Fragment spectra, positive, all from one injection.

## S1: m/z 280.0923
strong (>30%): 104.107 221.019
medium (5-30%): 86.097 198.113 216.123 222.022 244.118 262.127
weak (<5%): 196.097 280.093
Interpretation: Best structure, with high confidence: Glycero-3-phosphocholine, C[N+](C)(C)CCOP(=O)([O-])OCC(O)CO (C8H20NO6P, [M+Na]+). Likely class: Glycerophospholipids. Retention time: 14 s.
Chance of each structure for C8H20NO6P [M+Na]+: 0.91 Glycero-3-phosphocholine, C[N+](C)(C)CCOP(=O)([O-])OCC(O)CO | 0.09 other
Peaks: 280.093 C8H20NNaO6P+ (precursor) | 221.019 C5H11NaO6P+ (piece *CCOP(=O)([O-])OCC(O)CO) | 104.107 C5H14NO+ choline | 86.097 C5H12N+ loss of C3H8NaO6P

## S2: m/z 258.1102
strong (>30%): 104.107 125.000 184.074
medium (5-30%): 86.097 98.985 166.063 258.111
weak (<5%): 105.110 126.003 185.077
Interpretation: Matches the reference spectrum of Glycero-3-phosphocholine. Formula C8H20NO6P, ion [M+H]+, structure C[N+](C)(C)CCOP(=O)([O-])OCC(O)CO. Retention time: 14 s.
Peaks: 258.111 C8H21NO6P+ (precursor) | 184.074 C5H15NO4P+ phosphocholine head group | 166.063 C5H13NO3P+ (piece *P(=O)([O-])OCC[N+](C)(C)C) | 125.000 C2H6O4P+ loss of C6H15NO2 | 104.107 C5H14NO+ choline | 98.985 H4O4P+ loss of C8H17NO2 | 86.097 C5H12N+ loss of C3H9O6P

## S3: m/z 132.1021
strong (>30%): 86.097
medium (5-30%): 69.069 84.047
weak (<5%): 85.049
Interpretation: Ion C6H14NO2+, likely [M+H]+ of C6H13NO2; structure open. Retention time: 17 s.
Chance of each structure for C6H13NO2 [M+H]+: 0.30 Isoleucine, CCC(C)C(N)C(=O)O | 0.12 Leucine, CC(C)CC(N)C(=O)O | 0.09 Norleucine, CCCCC(N)C(=O)O | 0.49 other
Peaks: 86.097 C5H12N+ loss of CH2O2 | 69.069 C5H9+ loss of CH5NO2

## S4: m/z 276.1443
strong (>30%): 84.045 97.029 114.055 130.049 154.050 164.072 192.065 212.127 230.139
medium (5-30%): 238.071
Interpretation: Ion formula C12H22NO6+; adduct and structure open. Likely class: Carboxylic acids and derivatives. Retention time: 19 s.
Chance of each structure for C12H23NO7 [M+H-H2O]+: 0.16 CC(C)CC(NCC(=O)C(O)C(O)C(O)CO)C(=O)O | 0.16 CC(C)CC(NC(C=O)C(O)C(O)C(O)CO)C(=O)O | 0.68 other
Peaks: 230.139 C11H20NO4+ loss of CH2O2 | 192.065 C10H10NO3+ loss of C2H12O3 | 164.072 C9H10NO2+ loss of C3H12O4 | 130.049 C5H8NO3+ loss of C7H14O3 | 114.055 C5H8NO2+ loss of C7H14O4 | 97.029 C5H5O2+ loss of C7H17NO4 | 84.045 C4H6NO+ loss of C8H16O5

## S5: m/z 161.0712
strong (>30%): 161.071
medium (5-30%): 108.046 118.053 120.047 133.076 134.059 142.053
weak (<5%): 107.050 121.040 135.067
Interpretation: Ion formula C9H9N2O+; adduct and structure open. Retention time: 199 s.
Peaks: 161.071 C9H9N2O+ (precursor) | 142.053 C9H6N2+• | 135.067 C8H9NO+• | 134.059 C8H8NO+ loss of HCN | 133.076 C8H9N2+ loss of CO | 121.040 C6H5N2O+ loss of C3H4 | 118.053 C7H6N2+• | 107.050 C7H7O+ loss of C2H2N2

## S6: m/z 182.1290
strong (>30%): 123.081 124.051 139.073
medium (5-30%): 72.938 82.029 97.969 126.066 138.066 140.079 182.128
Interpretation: Ion C9H16N3O+, likely [M+H]+ of C9H15N3O; structure open. Retention time: 201 s.
Peaks: 182.128 C9H16N3O+ (precursor) | 139.073 C6H9N3O+• | 138.066 C6H8N3O+ loss of C3H8 | 126.066 C5H8N3O+ loss of C4H8 | 124.051 C5H6N3O+ loss of C4H10 | 123.081 C8H11O+ loss of CH5N3 | 82.029 C4H4NO+ loss of C5H12N2

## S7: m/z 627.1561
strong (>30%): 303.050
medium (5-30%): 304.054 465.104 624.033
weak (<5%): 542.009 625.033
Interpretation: [M+H]+ of C27H30O17: Quercetin 3-O-sophoroside, O=c1c(OC2OC(CO)C(O)C(O)C2OC2OC(CO)C(O)C(O)C2O)c(-c2ccc(O)c(O)c2)oc2cc(O)cc(O)c12, or an isomer much like it. Likely class: Flavonoids. Retention time: 212 s.
Chance of each structure for C27H30O17 [M+H]+: 0.24 q-Gal-glu, O=c1c(OC2OC(CO)C(O)C(O)C2O)c(-c2ccc(O)c(O)c2)oc2cc(OC3OC(CO)C(O)C(O)C3O)cc(O)c12 | 0.07 Quercetin 3-gentiobioside, O=c1c(OC2OC(COC3OC(CO)C(O)C(O)C3O)C(O)C(O)C2O)c(-c2ccc(O)c(O)c2)oc2cc(O)cc(O)c12 | 0.07 Quercetin 3-O-sophoroside, O=c1c(OC2OC(CO)C(O)C(O)C2OC2OC(CO)C(O)C(O)C2O)c(-c2ccc(O)c(O)c2)oc2cc(O)cc(O)c12 | 0.04 Quercetin-3,4'-O-di-beta-glucoside, O=c1c(OC2OC(CO)C(O)C(O)C2O)c(-c2ccc(OC3OC(CO)C(O)C(O)C3O)c(O)c2)oc2cc(O)cc(O)c12 | 0.04 Quercetin 3-beta-laminaribioside, O=c1c(OC2OC(CO)C(O)C(OC3OC(CO)C(O)C(O)C3O)C2O)c(-c2ccc(O)c(O)c2)oc2cc(O)cc(O)c12 | 0.54 other
Peaks: 465.104 C21H21O12+ loss of C6H10O5 | 303.050 C15H11O7+

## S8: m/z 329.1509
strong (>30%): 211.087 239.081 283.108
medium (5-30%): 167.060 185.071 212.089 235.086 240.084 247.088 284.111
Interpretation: Ion C18H21N2O4+, likely [M+H]+ of C18H20N2O4; structure open. Likely class: Harmala alkaloids. Retention time: 237 s.
Chance of each structure for C18H20N2O4 [M+H]+: 0.12 CCOC(CC(=O)c1nccc2c1[nH]c1ccccc12)C(O)CO (in silico) | 0.88 other
Peaks: 283.108 C16H15N2O3+ loss of C2H6O | 239.081 C14H11N2O2+ loss of C4H10O2 | 235.086 C15H11N2O+ loss of C3H10O3 | 211.087 C13H11N2O+ loss of C5H10O3 | 185.071 C11H9N2O+ loss of C7H12O3

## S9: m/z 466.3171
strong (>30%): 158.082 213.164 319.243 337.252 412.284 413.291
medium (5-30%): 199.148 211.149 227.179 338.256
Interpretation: Level 3: C26H43NO6 | [M+H]+ | glycocholic acid or isomer | CC(CCC(=O)NCC(=O)O)C1CCC2C3C(O)CC4CC(O)CCC4(C)C3CC(O)C12C Alternative with the same formula: glycohyocholic acid (CC(CCC(=O)NCC(=O)O)C1CCC2C3C(O)C(O)C4CC(O)CCC4(C)C3CCC12C). Belongs to Lipids and lipid-like molecules / Steroids and steroid derivatives. Retention time: 294 s.
Peaks: 413.291 C23H41O6+ loss of C3H3N | 412.284 C26H38NO3+ loss of 3 H2O | 337.252 C24H33O+ loss of C2H11NO5 | 319.243 C24H31+ loss of C2H13NO6 | 227.179 C17H23+ | 213.164 C16H21+ | 211.149 C16H19+ | 199.148 C15H19+ | 158.082 C7H12NO3+

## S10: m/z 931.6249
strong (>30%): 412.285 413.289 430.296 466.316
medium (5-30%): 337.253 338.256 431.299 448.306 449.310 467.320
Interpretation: Ion formula C52H87N2O12+; adduct and structure open. Retention time: 317 s.
Chance of each structure for C26H43NO6 [2M+H]+: 0.30 glycocholic acid, CC(CCC(=O)NCC(=O)O)C1CCC2C3C(O)CC4CC(O)CCC4(C)C3CC(O)C12C | 0.70 other
Peaks: 466.316 C26H44NO6+ | 448.306 C26H42NO5+ | 430.296 C26H40NO4+ | 412.285 C26H38NO3+ | 337.253 C24H33O+

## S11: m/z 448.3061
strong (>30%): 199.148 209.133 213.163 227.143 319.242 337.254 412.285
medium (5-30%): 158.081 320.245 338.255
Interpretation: Ion formula C26H42NO5+; adduct and structure open. Likely class: Steroids and steroid derivatives. Co-elutes with S10, which gives this ion as a fragment: possibly formed in the source. Retention time: 317 s.
Peaks: 412.285 C26H38NO3+ loss of 2 H2O | 337.254 C24H33O+ loss of C2H9NO4 | 319.242 C24H31+ loss of C2H11NO5 | 227.143 C16H19O+ | 209.133 C16H17+ | 199.148 C15H19+ | 158.081 C7H12NO3+

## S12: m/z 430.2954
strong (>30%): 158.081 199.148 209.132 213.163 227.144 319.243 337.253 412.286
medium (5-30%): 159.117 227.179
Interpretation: Ion formula C26H40NO4+; adduct and structure open. Likely class: Steroids and steroid derivatives. May be an in-source fragment of S10. Retention time: 318 s.
Peaks: 412.286 C26H38NO3+ loss of H2O | 337.253 C24H33O+ loss of C2H7NO3 | 319.243 C24H31+ loss of C2H9NO4 | 227.179 C17H23+ | 227.144 C16H19O+ | 213.163 C16H21+ | 209.132 C16H17+ | 199.148 C15H19+ | 159.117 C12H15+ | 158.081 C7H12NO3+

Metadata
Source given for the study: food metagenome
Acquired on: maXis
Preparation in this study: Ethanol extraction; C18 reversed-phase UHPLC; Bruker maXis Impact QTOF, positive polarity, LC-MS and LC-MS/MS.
This injection: food: Cow liver with onion; method: C18 RP-UHPLC, maXis Impact, positive mode; material: food; setting: Amazon food; extract: ethanol
Project: UrbanizationGradient Foods
MassIVE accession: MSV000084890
